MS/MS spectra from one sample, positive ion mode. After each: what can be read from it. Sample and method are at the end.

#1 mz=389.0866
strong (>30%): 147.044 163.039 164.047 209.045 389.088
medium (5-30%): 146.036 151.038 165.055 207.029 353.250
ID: The ion is C19H17O9+. Class: Coumarinolignans. (p = 1.00). tR 190 s.
Assigned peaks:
- 389.088 C19H17O9+ (precursor)
- 209.045 C10H9O5+ (loss of C9H8O4)
- 207.029 C10H7O5+ (loss of C9H10O4)
- 165.055 C9H9O3+
- 164.047 C9H8O3+•
- 163.039 C9H7O3+
- 151.038 C8H7O3+
- 147.044 C9H7O2+
- 146.036 C9H6O2+•

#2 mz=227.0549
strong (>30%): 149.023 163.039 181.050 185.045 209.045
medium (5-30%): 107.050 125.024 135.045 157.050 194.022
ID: Formula only (level 4): C10H10O6, [M+H]+. tR 191 s.
Assigned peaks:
- 209.045 C10H9O5+ (loss of H2O)
- 194.022 C9H6O5+•
- 185.045 C8H9O5+ (loss of C2H2O)
- 181.050 C9H9O4+ (loss of CH2O2)
- 163.039 C9H7O3+ (loss of CH2O2 + H2O)
- 157.050 C7H9O4+ (loss of C3H2O2)
- 149.023 C8H5O3+ (loss of C2H6O3)
- 135.045 C8H7O2+ (loss of C2H4O4)
- 125.024 C6H5O3+ (loss of C4H6O3)
- 107.050 C7H7O+ (loss of C3H4O5)

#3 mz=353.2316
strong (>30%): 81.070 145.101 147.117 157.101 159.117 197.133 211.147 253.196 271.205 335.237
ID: The ion is C20H33O5+. Another ion of the same compound would help confirm this. (p = 0.91). tR 217 s.
Assigned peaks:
- 253.196 C19H25+ (loss of CH8O5)
- 159.117 C12H15+ (loss of C8H18O5)
- 157.101 C12H13+ (loss of C8H20O5)
- 147.117 C11H15+
- 145.101 C11H13+
- 81.070 C6H9+

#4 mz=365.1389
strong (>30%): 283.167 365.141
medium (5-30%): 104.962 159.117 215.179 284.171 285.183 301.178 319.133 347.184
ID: C17H26NaO5S+; most likely C17H26O5S as [M+Na]+. No structure assigned. (p = 0.95). tR 217 s.
Assigned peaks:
- 365.141 C17H26NaO5S+ (precursor)
- 301.178 C17H26NaO3+ (loss of O2S)
- 285.183 C17H26NaO2+ (loss of SO3)
- 283.167 C17H24NaO2+ (loss of H2O3S)
- 215.179 C16H23+ (loss of CH3NaO5S)
- 159.117 C12H15+
- 104.962 H2NaO3S+

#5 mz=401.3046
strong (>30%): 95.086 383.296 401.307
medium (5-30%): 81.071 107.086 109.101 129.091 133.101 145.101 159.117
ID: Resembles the [M+H-2H2O]+ spectrum of Muricholic acid (CC(CCC(=O)O)C1CCC2C3C(O)C(O)C4CC(O)CCC4(C)C3CCC12C, m/z 373.2737); the precursor differs by +C2H4. Ion formula C26H41O3+. The link is tentative. tR 260 s.
Assigned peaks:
- 401.307 C26H41O3+ (precursor)
- 383.296 C26H39O2+ (loss of H2O)
- 159.117 C12H15+
- 145.101 C11H13+
- 133.101 C10H13+
- 129.091 C7H13O2+
- 109.101 C8H13+
- 107.086 C8H11+
- 95.086 C7H11+
- 81.071 C6H9+

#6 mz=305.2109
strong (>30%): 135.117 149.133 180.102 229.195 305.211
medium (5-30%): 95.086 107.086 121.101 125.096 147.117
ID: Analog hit: FA 18:3;O | [M+H-H2O]+ | delta +27.9949 | +CO. That gives C19H29O3+. The link is tentative. tR 277 s.
Assigned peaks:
- 305.211 C19H29O3+ (precursor)
- 149.133 C11H17+ (loss of C8H12O3)
- 147.117 C11H15+ (loss of C8H14O3)
- 135.117 C10H15+ (loss of C9H14O3)
- 125.096 C8H13O+ (loss of C11H16O2)
- 121.101 C9H13+ (loss of C10H16O3)
- 107.086 C8H11+ (loss of C11H18O3)
- 95.086 C7H11+

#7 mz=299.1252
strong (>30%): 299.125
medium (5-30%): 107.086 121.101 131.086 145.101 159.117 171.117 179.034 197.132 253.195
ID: The ion is C16H20NaO4+. Another ion of the same compound would help confirm this. (p = 0.95). tR 302 s.
Assigned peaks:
- 299.125 C16H20NaO4+ (precursor)
- 197.132 C15H17+ (loss of CH3NaO4)
- 179.034 C9H7O4+ (loss of C7H13Na)
- 171.117 C13H15+ (loss of C3H5NaO4)
- 159.117 C12H15+ (loss of C4H5NaO4)
- 145.101 C11H13+ (loss of C5H7NaO4)
- 131.086 C10H11+ (loss of C6H9NaO4)
- 121.101 C9H13+ (loss of C7H7NaO4)
- 107.086 C8H11+ (loss of C8H9NaO4)

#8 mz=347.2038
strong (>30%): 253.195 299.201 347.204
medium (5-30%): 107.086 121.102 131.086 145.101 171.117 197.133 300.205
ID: Precursor ion composition C21H31O2S+; no structure assigned. tR 352 s.
Assigned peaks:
- 347.204 C21H31O2S+ (precursor)
- 299.201 C20H27O2+ (loss of CH4S)
- 253.195 C19H25+ (loss of C2H6O2S)
- 197.133 C15H17+ (loss of C6H14O2S)
- 171.117 C13H15+ (loss of C8H16O2S)
- 145.101 C11H13+
- 131.086 C10H11+
- 121.102 C9H13+
- 107.086 C8H11+

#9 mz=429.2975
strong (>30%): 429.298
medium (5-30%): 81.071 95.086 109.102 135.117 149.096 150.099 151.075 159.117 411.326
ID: C25H42NaO4+; most likely C25H42O4 as [M+Na]+. No structure assigned. (p = 0.90). tR 362 s.
Assigned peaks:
- 429.298 C25H42NaO4+ (precursor)
- 159.117 C12H15+
- 151.075 C9H11O2+
- 149.096 C10H13O+
- 135.117 C10H15+
- 109.102 C8H13+
- 95.086 C7H11+
- 81.071 C6H9+

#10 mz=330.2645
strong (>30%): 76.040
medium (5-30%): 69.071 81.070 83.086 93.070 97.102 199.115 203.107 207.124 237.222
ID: C18H36NO4+; most likely C18H35NO4 as [M+H]+. No structure assigned. Class: Carboxylic acids and derivatives. (p = 0.95). tR 389 s.
Assigned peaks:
- 237.222 C16H29O+ (loss of C2H7NO3)
- 97.102 C7H13+
- 93.070 C7H9+
- 83.086 C6H11+
- 81.070 C6H9+
- 76.040 C2H6NO2+
- 69.071 C5H9+
Possible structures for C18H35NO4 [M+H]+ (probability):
- 3-hydroxyhexadecanoyl glycine, CCCCCCCCCCCCCC(O)CC(=O)NCC(=O)O 0.13
- CCCCCCC(O)CCCCCCCCC(=O)NCC(=O)O (in silico) 0.13
- O=C(O)CNC(=O)CCCCCCCCCCCCCCCO (in silico) 0.07
- something else 0.67

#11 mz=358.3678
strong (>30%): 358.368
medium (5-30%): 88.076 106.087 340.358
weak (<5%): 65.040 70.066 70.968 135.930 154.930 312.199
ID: The ion is C22H48NO2+. (p = 0.98). tR 422 s.
Assigned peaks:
- 358.368 C22H48NO2+ (precursor)
- 340.358 C22H46NO+ (loss of H2O)
- 106.087 C4H12NO2+
- 88.076 C4H10NO+
- 70.066 C4H8N+
- 65.040 C5H5+

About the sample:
Source: Rattus norvegicus
Acquired on: Q Exactive
Run details: treatment: control diet; extract: methanol-water methanol-water (1:1); time: time point 2; material: feces; method: C18 reverse phase, positive mode, Q Exactive; latitude and longitude as deposited: 42.06 N, 87.67 W; strain: Sprague Dawley
Project: ONR Primary - Stool and Plasma
Tags: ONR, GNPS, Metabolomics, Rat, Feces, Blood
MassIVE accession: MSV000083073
